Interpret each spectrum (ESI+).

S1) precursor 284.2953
284.2953: 999 (C18H38NO+ (precursor)) | 60.0449: 708 (C2H6NO+) | 172.1699: 271 (C10H22NO+) | 57.0704: 178 (C4H9+) | 71.0859: 142 (C5H11+) | 85.1014: 31 (C6H13+) | 173.1732: 28 | 156.1386: 23
Annotation: Ion formula C18H38NO+; adduct and structure open. May be an in-source fragment. tR 6.5 min.

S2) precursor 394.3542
89.0599: 999 | 195.1230: 952 (C8H19O5+) | 133.0861: 549 | 109.1014: 212 (C8H13+) | 57.0705: 177 (C4H9+) | 95.0857: 151 (C7H11+) | 69.0703: 150 (C5H9+) | 81.0702: 115 (C6H9+) | 121.1014: 114 (C9H13+) | 123.1170: 104 (C9H15+) | 83.0858: 103 (C6H11+) | 113.0962: 98 (C7H13O+) | 97.1013: 94 (C7H13+) | 85.0651: 92 (C5H9O+) | 196.1265: 89 | 177.1122: 87 | 107.0704: 86 (C4H11O3+) | 87.0442: 75 (C4H7O2+)
Annotation: C21H48NO5+; most likely C21H44O5 as [M+NH4]+. No structure assigned. Class: Organooxygen compounds. tR 6.8 min.
Ranked candidates for C21H44O5 [M+NH4]+: 2-[2-[2-(2-tridecoxyethoxy)ethoxy]ethoxy]ethanol, CCCCCCCCCCCCCOCCOCCOCCOCCO (0.13) | 2-[2-[2-(2-tridecan-7-yloxyethoxy)ethoxy]ethoxy]ethanol, CCCCCCC(CCCCCC)OCCOCCOCCOCCO (0.06) | CCCCCCCCCCCC(C)OCCOCCOCCOCCO (in silico) (0.04) | other (0.77)

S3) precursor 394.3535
195.1230: 999 (C8H19O5+) | 89.0599: 903 | 133.0862: 484 | 57.0705: 133 (C4H9+) | 95.0858: 125 (C7H11+) | 109.1013: 112 (C8H13+) | 69.0703: 109 (C5H9+) | 177.1123: 106 | 81.0702: 106 (C6H9+) | 151.0967: 91 (C6H15O4+) | 123.1171: 78 (C9H15+) | 196.1262: 73 | 71.0859: 72 (C5H11+) | 73.0288: 72 (C3H5O2+) | 85.0651: 72 (C5H9O+) | 121.1015: 70 (C9H13+) | 149.0238: 69 | 113.0963: 69 (C7H13O+)
Annotation: C21H48NO5+; most likely C21H44O5 as [M+NH4]+. No structure assigned. Class: Organooxygen compounds. tR 6.6 min.
Ranked candidates for C21H44O5 [M+NH4]+: 2-[2-[2-(2-tridecoxyethoxy)ethoxy]ethoxy]ethanol, CCCCCCCCCCCCCOCCOCCOCCOCCO (0.13) | 2-[2-[2-(2-tridecan-7-yloxyethoxy)ethoxy]ethoxy]ethanol, CCCCCCC(CCCCCC)OCCOCCOCCOCCO (0.06) | CCCCCCCCCCCC(C)OCCOCCOCCOCCO (in silico) (0.04) | other (0.77)

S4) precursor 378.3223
73.0288: 999 (C3H5O2+) | 151.0968: 291 (C6H15O4+) | 89.0599: 211 | 179.0917: 131 (C7H15O5+) | 57.0705: 68 (C4H9+) | 161.0811: 57 (C7H13O4+) | 133.0862: 50 | 74.0322: 36 | 71.0860: 31
Annotation: C20H44NO5+; most likely C20H40O5 as [M+NH4]+. No structure assigned. tR 6.7 min.
Ranked candidates for C20H40O5 [M+NH4]+: CCCCCCCCCCCCCOCCOCCOCCOC=O (in silico) (0.17) | other (0.83)

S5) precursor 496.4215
89.0599: 999 | 133.0862: 576 | 283.1756: 456 (C12H27O7+) | 177.1124: 133 | 284.1790: 66 | 90.0632: 42 | 134.0895: 37 | 195.1229: 31
Annotation: C26H58NO7+; most likely C26H54O7 as [M+NH4]+. No structure assigned. tR 6.4 min.
Ranked candidates for C26H54O7 [M+NH4]+: 3,6,9,12,15,18-Hexaoxadotriacontan-1-ol, CCCCCCCCCCCCCCOCCOCCOCCOCCOCCOCCO (0.30) | CCCCCCCCCCCCC(C)OCCOCCOCCOCCOCCOCCO (in silico) (0.07) | other (0.63)

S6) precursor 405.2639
127.1119: 999 (C8H15O+) | 109.1014: 581 (C8H13+) | 149.0236: 574 (C8H5O3+) | 71.0859: 145 (C5H11+) | 57.0705: 122 (C4H9+) | 128.1153: 83 | 69.0703: 59 (C5H9+) | 83.0858: 55 (C6H11+) | 150.0270: 49 | 110.1047: 42 | 113.0962: 42 (C7H13O+) | 67.0547: 31
Annotation: C24H37O5+; most likely C24H36O5 as [M+H]+. No structure assigned. Class: Benzene and substituted derivatives. tR 6.4 min.

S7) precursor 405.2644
149.0236: 999 (C8H5O3+) | 127.1119: 294 (C8H15O+) | 109.1014: 149 (C8H13+) | 57.0340: 139 (C3H5O+) | 71.0859: 133 (C5H11+) | 167.0341: 125 (C8H7O4+) | 57.0704: 103 (C4H9+) | 150.0269: 85 | 87.0443: 55 (C4H7O2+) | 67.0547: 50 (C5H7+) | 175.0967: 41 (C8H15O4+)
Annotation: C24H37O5+; most likely C24H36O5 as [M+H]+. No structure assigned. Class: Benzene and substituted derivatives. tR 6.7 min.

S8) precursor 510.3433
283.2635: 999 (C18H35O2+) | 149.0236: 517 (C8H5O3+) | 284.2668: 216 | 193.0498: 164 (C10H9O4+) | 89.0599: 140 | 133.0862: 63 | 150.0273: 55 | 268.2643: 50 (C17H34NO+) | 117.0911: 49 (C6H13O2+) | 57.0704: 48 (C4H9+) | 71.0860: 45 (C5H11+) | 95.0856: 41 (C7H11+) | 81.0702: 40 (C6H9+) | 69.0703: 39 | 381.3304: 34 | 97.1013: 34 | 109.1014: 33 | 240.2324: 31
Annotation: C28H48NO7+; most likely C28H44O7 as [M+NH4]+. No structure assigned. tR 6.9 min.

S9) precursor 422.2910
149.0236: 999 (C8H5O3+) | 127.1119: 387 (C8H15O+) | 167.0341: 196 (C8H7O4+) | 71.0859: 187 (C5H11+) | 109.1014: 183 (C8H13+) | 57.0341: 156 (C3H5O+) | 57.0705: 145 (C4H9+) | 89.0599: 108 | 150.0269: 88 | 67.0547: 49 (C5H7+) | 195.1229: 48 (C8H19O5+) | 133.0862: 48 | 73.0288: 40 (C3H5O2+) | 128.1152: 32
Annotation: Ion formula C24H40NO5+; adduct and structure open. Class: Benzene and substituted derivatives. tR 6.7 min.

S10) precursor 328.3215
311.2950: 999 (C20H39O2+ (loss of NH3)) | 312.2984: 234 | 95.0857: 196 (C7H11+) | 97.1014: 153 (C7H13+) | 109.1014: 149 (C8H13+) | 81.0702: 147 (C6H9+) | 69.0703: 130 (C5H9+) | 83.0858: 127 (C6H11+) | 123.1170: 73 (C9H15+) | 57.0341: 61 (C3H5O+) | 67.0547: 61 (C5H7+) | 55.0548: 59 (C4H7+) | 57.0705: 56 (C4H9+) | 121.1014: 52 (C9H13+) | 135.1173: 49 (C10H15+) | 85.1014: 41 (C6H13+) | 111.1170: 36 (C8H15+) | 71.0859: 35 (C5H11+)
Annotation: Level 3: related to the [M+H]+ ion of palmitoylputrescine, CCCCCCCCCCCCCCCC(=O)NCCCCN, with +O -HN (+0.9840 Da). Formula C20H41NO2, [M+H]+. The link is tentative. tR 6.8 min.

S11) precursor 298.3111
60.0449: 999 (C2H6NO+) | 298.3110: 154 (C19H40NO+ (precursor)) | 57.0704: 100 (C4H9+) | 71.0860: 82 (C5H11+) | 184.8894: 65 | 85.1015: 60 (C6H13+)
Annotation: C19H40NO+; most likely C19H39NO as [M+H]+. No structure assigned. tR 6.8 min.
Ranked candidates for C19H39NO [M+H]+: N-heptadecan-2-ylacetamide, CCCCCCCCCCCCCCCC(C)NC(C)=O (0.12) | N-heptadecylacetamide, CCCCCCCCCCCCCCCCCNC(C)=O (0.05) | other (0.83)

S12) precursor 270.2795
270.2796: 999 (C17H36NO+ (precursor)) | 158.1543: 320 (C9H20NO+) | 71.0859: 196 (C5H11+) | 57.0705: 169 (C4H9+) | 159.1576: 28
Annotation: Ion formula C17H36NO+; adduct and structure open. tR 6.5 min.

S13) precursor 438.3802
89.0599: 999 | 133.0862: 735 | 239.1493: 634 (C10H23O6+) | 109.1014: 95 (C8H13+) | 95.0856: 92 (C7H11+) | 57.0705: 90 (C4H9+) | 177.1124: 79 | 151.0968: 78 (C6H15O4+) | 240.1527: 75 | 81.0702: 71 (C6H9+) | 71.0859: 71 (C5H11+) | 69.0703: 68 (C5H9+) | 87.0443: 67 (C4H7O2+) | 134.0895: 61 | 123.1171: 56 (C9H15+) | 97.1014: 50 (C7H13+) | 121.1013: 48 (C9H13+) | 83.0858: 48 (C6H11+)
Annotation: C23H52NO6+; most likely C23H48O6 as [M+NH4]+. No structure assigned. Class: Organooxygen compounds. tR 6.8 min.
Ranked candidates for C23H48O6 [M+NH4]+: 2-[2-[2-[2-(2-tridecoxyethoxy)ethoxy]ethoxy]ethoxy]ethanol, CCCCCCCCCCCCCOCCOCCOCCOCCOCCO (0.30) | other (0.70)

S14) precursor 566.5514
264.2690: 999 (C18H34N+) | 265.2723: 177 | 282.2799: 117 (C18H36NO+) | 252.2687: 85 (C17H34N+) | 95.0857: 79 (C7H11+) | 142.9387: 73 | 121.1014: 63 (C9H13+) | 81.0702: 59 (C6H9+) | 109.1013: 57 (C8H13+) | 89.0598: 55 | 145.1015: 46 (C11H13+) | 135.1171: 46 (C10H15+) | 107.0858: 43 (C8H11+) | 221.1539: 41 (C14H21O2+) | 67.0547: 40 | 71.0859: 39 | 123.1169: 38 | 57.0705: 36
Annotation: Cer 18:1;O2/18:0, C36H71NO3, [M+H]+; ceramide by its class-specific fragments. Double-bond positions are not determined. tR 7.0 min.

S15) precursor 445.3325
81.0702: 999 (C6H9+) | 95.0857: 530 (C7H11+) | 109.1014: 466 (C8H13+) | 69.0704: 349 (C5H9+) | 121.1014: 259 (C9H13+) | 123.1170: 230 (C9H15+) | 149.1327: 225 (C11H17+) | 135.1170: 217 (C10H15+) | 165.0916: 212 (C10H13O2+) | 107.0857: 203 (C8H11+) | 137.1326: 197 (C10H17+) | 93.0701: 187 (C7H9+) | 83.0858: 182 (C6H11+) | 355.2279: 161 | 57.0705: 134 (C4H9+) | 123.0807: 125 (C8H11O+) | 119.0857: 120 (C9H11+) | 151.0755: 114 (C9H11O2+)
Annotation: Ion formula C28H45O4+; adduct and structure open. tR 6.7 min.

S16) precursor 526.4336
89.0599: 999 | 133.0862: 651 | 327.2016: 253 (C14H31O8+) | 177.1122: 134 | 109.1014: 89 (C8H13+) | 95.0858: 74 (C7H11+) | 123.0807: 71 (C8H11O+) | 87.0442: 69 (C4H7O2+) | 83.0858: 67 (C6H11+) | 69.0703: 65 (C5H9+) | 57.0704: 64 (C4H9+) | 123.1169: 56 (C9H15+) | 121.1013: 52 (C9H13+) | 81.0702: 52 (C6H9+) | 90.0633: 47 | 107.0857: 46 (C8H11+) | 137.0964: 46 (C9H13O+) | 97.0652: 42 (C6H9O+)
Annotation: C27H60NO8+; most likely C27H56O8 as [M+NH4]+. No structure assigned. tR 6.6 min.
Ranked candidates for C27H56O8 [M+NH4]+: CCCCCCCCCCCCCOCCOCCOCCOCCOCCOCCOCCO (0.19) | CCCCCCCCCCCC(C)OCCOCCOCCOCCOCCOCCOCCO (in silico) (0.10) | other (0.71)

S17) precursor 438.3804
89.0599: 999 | 133.0862: 732 | 239.1493: 629 (C10H23O6+) | 149.0236: 496 | 60.0449: 279 | 109.1014: 140 (C8H13+) | 71.0859: 127 (C5H11+) | 69.0703: 106 (C5H9+) | 167.0342: 104 | 95.0856: 98 (C7H11+) | 57.0704: 92 (C4H9+) | 81.0702: 91 (C6H9+) | 123.1170: 88 (C9H15+) | 83.0858: 76 (C6H11+) | 123.0808: 70 (C8H11O+) | 240.1528: 67 | 177.1126: 64 | 90.0633: 57
Annotation: Ion formula C23H52NO6+; adduct and structure open. tR 6.6 min.

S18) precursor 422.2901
127.1120: 999 (C8H15O+) | 57.0341: 175 (C3H5O+) | 149.0236: 153 (C8H5O3+) | 128.1152: 82 | 109.1014: 67 (C8H13+) | 71.0860: 52 (C5H11+) | 113.0963: 51 (C7H13O+) | 89.0599: 42 | 57.0705: 36 | 195.1230: 34
Annotation: Ion formula C24H40NO5+; adduct and structure open. tR 6.5 min.
Ranked candidates for C24H36O5 [M+NH4]+: CCCCC(CC)COC(=O)c1ccccc1C(=O)OCC(CC)CCC(C)=O (in silico) (0.11) | other (0.89)

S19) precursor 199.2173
170.1780: 999 | 128.1436: 816 (C8H18N+ (loss of C4H9N)) | 141.1389: 638 (C8H17N2+ (loss of C4H10)) | 199.2172: 106 (C12H27N2+ (precursor)) | 171.1812: 99 | 142.1422: 48 | 99.1044: 42 | 131.9744: 40
Annotation: Formula C12H26N2 ([M+H]+), rings plus double bonds: 1. No structure assigned. tR 6.7 min.

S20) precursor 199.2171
170.1780: 999 | 128.1436: 856 (C8H18N+ (loss of C4H9N)) | 141.1389: 708 (C8H17N2+ (loss of C4H10)) | 199.2172: 126 (C12H27N2+ (precursor)) | 171.1813: 99 | 142.1422: 58 | 172.0763: 40 | 99.1044: 37
Annotation: Formula C12H26N2 ([M+H]+), rings plus double bonds: 1. No structure assigned. tR 6.9 min.

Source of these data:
Organism: Mus musculus
Mass spectrometer: Q Exactive
Method: C18 positive mode DDA Q Exactive
Material: feces
Dataset: Maternal Infant Mouse Antibiotics
